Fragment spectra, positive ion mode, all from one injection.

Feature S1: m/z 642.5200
Mz 57.0704 Int 436 C4H9+
Mz 69.0702 Int 41 C5H9+
Mz 71.0859 Int 494 C5H11+
Mz 73.0287 Int 227 C3H5O2+
Mz 73.0651 Int 58 C4H9O+
Mz 83.0857 Int 59 C6H11+
Mz 85.1013 Int 381 C6H13+
Mz 87.0442 Int 131 C4H7O2+
Mz 89.0598 Int 999 C4H9O2+
Mz 90.0632 Int 31
Mz 95.0855 Int 33
Mz 97.1013 Int 42 C7H13+
Mz 99.1168 Int 42 C7H15+
Mz 103.0389 Int 41 C4H7O3+
Mz 111.1168 Int 35
Mz 117.0910 Int 73 C6H13O2+
Mz 131.0705 Int 33
Mz 133.0859 Int 647 C6H13O3+
Mz 134.0890 Int 39
Mz 177.1123 Int 197 C8H17O4+
Mz 415.2571 Int 46 C18H39O10+
Mz 447.3481 Int 60
Call: Likely formula C33H68O10 ([M+NH4]+, ion C33H72NO10+). Class: Organooxygen compounds. RT = 296 s.
Possible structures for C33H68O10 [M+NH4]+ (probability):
  CCCCCCCCCCCCCCCOCCOCCOCCOCCOCCOCCOCCOCCOCCO 0.30
  other 0.70

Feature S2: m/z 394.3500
Mz 57.0704 Int 235 C4H9+
Mz 69.0703 Int 36
Mz 71.0858 Int 245 C5H11+
Mz 81.0701 Int 63 C6H9+
Mz 85.1013 Int 157 C6H13+
Mz 89.0598 Int 999
Mz 90.0631 Int 37
Mz 95.0856 Int 33
Mz 97.1013 Int 34
Mz 107.0704 Int 73 C4H11O3+
Mz 111.1168 Int 33
Mz 133.0859 Int 462
Mz 145.1012 Int 68 C11H13+
Mz 147.1168 Int 42 C11H15+
Mz 151.0965 Int 77 C6H15O4+
Mz 159.1168 Int 63 C12H15+
Mz 177.1122 Int 103
Mz 195.1227 Int 662 C8H19O5+
Mz 196.1260 Int 56
Mz 377.3264 Int 200 C21H45O5+
Mz 378.3298 Int 48
Call: Likely formula C21H44O5 ([M+NH4]+, ion C21H48NO5+). Class: Organooxygen compounds. RT = 296 s.
Possible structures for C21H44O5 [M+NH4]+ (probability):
  2-[2-[2-(2-tridecoxyethoxy)ethoxy]ethoxy]ethanol, CCCCCCCCCCCCCOCCOCCOCCOCCO 0.30
  2-[2-[2-[2-(11-methyldodecoxy)ethoxy]ethoxy]ethoxy]ethanol, CC(C)CCCCCCCCCCOCCOCCOCCOCCO 0.05
  other 0.65

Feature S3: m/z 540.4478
Mz 57.0704 Int 328 C4H9+
Mz 59.0496 Int 61 C3H7O+
Mz 71.0858 Int 365 C5H11+
Mz 73.0651 Int 54 C4H9O+
Mz 83.0857 Int 33
Mz 85.1013 Int 254 C6H13+
Mz 87.0442 Int 50 C4H7O2+
Mz 89.0598 Int 999
Mz 90.0630 Int 34
Mz 97.1012 Int 33
Mz 99.1169 Int 36
Mz 117.0910 Int 57 C6H13O2+
Mz 133.0859 Int 599
Mz 134.0893 Int 36
Mz 177.1122 Int 170
Mz 221.1384 Int 34
Mz 285.2780 Int 32
Mz 327.2010 Int 104 C14H31O8+
Mz 523.4208 Int 65 C28H59O8+
Call: Likely formula C28H58O8 ([M+NH4]+, ion C28H62NO8+). Class: Organooxygen compounds. RT = 297 s.
Possible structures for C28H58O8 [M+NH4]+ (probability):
  CCCCCCCCCCCCCCOCCOCCOCCOCCOCCOCCOCCO 0.48
  other 0.52

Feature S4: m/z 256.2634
Mz 55.0548 Int 7 C4H7+
Mz 57.0704 Int 53 C4H9+
Mz 69.0702 Int 16 C5H9+
Mz 71.0858 Int 28 C5H11+
Mz 74.0603 Int 20 C3H8NO+
Mz 81.0701 Int 9 C6H9+
Mz 83.0858 Int 15 C6H11+
Mz 85.1013 Int 9 C6H13+
Mz 88.0758 Int 107 C4H10NO+
Mz 89.0597 Int 12
Mz 95.0857 Int 13 C7H11+
Mz 97.1011 Int 8 C7H13+
Mz 100.0757 Int 6 C5H10NO+
Mz 102.0914 Int 64 C5H12NO+
Mz 116.1072 Int 21 C6H14NO+
Mz 121.1008 Int 6
Mz 130.1228 Int 11 C7H16NO+
Mz 133.0861 Int 6
Mz 135.1167 Int 5
Mz 239.1489 Int 5
Mz 256.2634 Int 999 precursor
Call: Palmitamide, C16H33NO, [M+H]+, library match (level 2). SMILES CCCCCCCCCCCCCCCC(N)=O Chain, branch and double-bond positions are not determined. Class: Lipids and lipid-like molecules > Fatty Acyls. RT = 297 s

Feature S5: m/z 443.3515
Mz 55.0548 Int 33 C4H7+
Mz 57.0704 Int 101 C4H9+
Mz 69.0701 Int 58 C5H9+
Mz 71.0858 Int 83 C5H11+
Mz 81.0701 Int 103 C6H9+
Mz 83.0857 Int 67 C6H11+
Mz 85.1014 Int 60 C6H13+
Mz 89.0598 Int 51
Mz 90.9766 Int 47
Mz 93.0699 Int 51 C7H9+
Mz 95.0854 Int 103 C7H11+
Mz 97.1014 Int 42 C7H13+
Mz 107.0858 Int 42 C8H11+
Mz 109.1013 Int 66 C8H13+
Mz 111.1170 Int 32 C8H15+
Mz 119.0858 Int 35 C9H11+
Mz 121.0646 Int 56 C8H9O+
Mz 121.1015 Int 41 C9H13+
Mz 123.1169 Int 44 C9H15+
Mz 127.0757 Int 34 C7H11O2+
Mz 133.1010 Int 76 C10H13+
Mz 135.1170 Int 39 C10H15+
Mz 145.1012 Int 48 C11H13+
Mz 147.1167 Int 48 C11H15+
Mz 173.0963 Int 53 C12H13O+
Mz 175.1122 Int 29 C12H15O+
Mz 183.1171 Int 60 C14H15+
Mz 191.1070 Int 31 C12H15O2+
Mz 201.1275 Int 41 C14H17O+
Mz 239.1800 Int 38 C18H23+
Mz 271.1554 Int 34
Mz 285.1835 Int 52 C19H25O2+
Mz 407.3317 Int 100 C29H43O+
Mz 408.3354 Int 37
Mz 425.3418 Int 83 C29H45O2+
Mz 443.3520 Int 999 precursor
Call: Tentative composition C29H47O3+. RT = 298 s

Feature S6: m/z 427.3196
Mz 57.0704 Int 47 C4H9+
Mz 69.0702 Int 36 C5H9+
Mz 71.0858 Int 31 C5H11+
Mz 81.0700 Int 67 C6H9+
Mz 83.0857 Int 36 C6H11+
Mz 93.0700 Int 36 C7H9+
Mz 95.0856 Int 92 C7H11+
Mz 97.1011 Int 36 C7H13+
Mz 99.0439 Int 30 C5H7O2+
Mz 107.0858 Int 50 C8H11+
Mz 109.1014 Int 53 C8H13+
Mz 121.1015 Int 41 C9H13+
Mz 123.1164 Int 31 C9H15+
Mz 127.1113 Int 32 C8H15O+
Mz 133.1015 Int 40 C10H13+
Mz 135.0805 Int 24 C9H11O+
Mz 135.1169 Int 49 C10H15+
Mz 147.1166 Int 26 C11H15+
Mz 159.1165 Int 26 C12H15+
Mz 161.0959 Int 22 C11H13O+
Mz 175.1123 Int 42 C12H15O+
Mz 189.0157 Int 47
Mz 193.1223 Int 27 C12H17O2+
Mz 243.1745 Int 67 C17H23O+
Mz 273.2208 Int 73 C19H29O+
Mz 301.1404 Int 127
Mz 311.2352 Int 23 C22H31O+
Mz 325.2521 Int 24 C23H33O+
Mz 339.2690 Int 42 C24H35O+
Mz 340.2760 Int 111 C24H36O+•
Mz 341.2788 Int 36
Mz 353.2839 Int 23 C25H37O+
Mz 381.3156 Int 368 C27H41O+
Mz 382.3191 Int 137
Mz 409.3045 Int 36
Mz 427.3196 Int 999 precursor
Call: Likely formula C28H42O3 ([M+H]+, ion C28H43O3+). RT = 304 s.
Possible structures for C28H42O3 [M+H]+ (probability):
  CC1(C)CCCC2(C)C1CCC1(C)C3CCC4(C)CCC(C(=O)O)CC4C3=CC(=O)C12 0.31
  other 0.69

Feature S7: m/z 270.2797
Mz 57.0704 Int 105 C4H9+
Mz 69.0703 Int 62 C5H9+
Mz 70.0655 Int 37 C4H8N+
Mz 71.0860 Int 96 C5H11+
Mz 81.0702 Int 31 C6H9+
Mz 83.0857 Int 46 C6H11+
Mz 84.0811 Int 57 C5H10N+
Mz 97.1012 Int 35 C7H13+
Mz 102.0912 Int 37 C5H12NO+
Mz 158.1540 Int 44 C9H20NO+
Mz 228.2324 Int 671 C14H30NO+
Mz 229.2356 Int 162
Mz 270.2792 Int 999 precursor
Call: Likely formula C17H35NO ([M+H]+, ion C17H36NO+). RT = 306 s

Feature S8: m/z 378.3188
Mz 57.0704 Int 999 C4H9+
Mz 58.0738 Int 56
Mz 71.0859 Int 363 C5H11+
Mz 73.0287 Int 697 C3H5O2+
Mz 85.1014 Int 196 C6H13+
Mz 89.0598 Int 543
Mz 90.9767 Int 52
Mz 95.0855 Int 45 C7H11+
Mz 100.0757 Int 74
Mz 133.0859 Int 147
Mz 151.0966 Int 548 C6H15O4+
Mz 156.1385 Int 495 C9H18NO+
Mz 157.1419 Int 51
Mz 179.0916 Int 116 C7H15O5+
Mz 184.8892 Int 62
Mz 195.1228 Int 52 C8H19O5+
Mz 337.1047 Int 141
Call: Ion formula C20H44NO5+; adduct and structure open. RT = 310 s

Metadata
Organism or sample type: Homo sapiens
Instrument: Q Exactive
Material: oral cavity swab
Extract: ethanol-water (9:1)
Time: day 4
Method: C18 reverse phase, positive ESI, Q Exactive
Keywords: SEED, untargeted metabolomics, fecal
MassIVE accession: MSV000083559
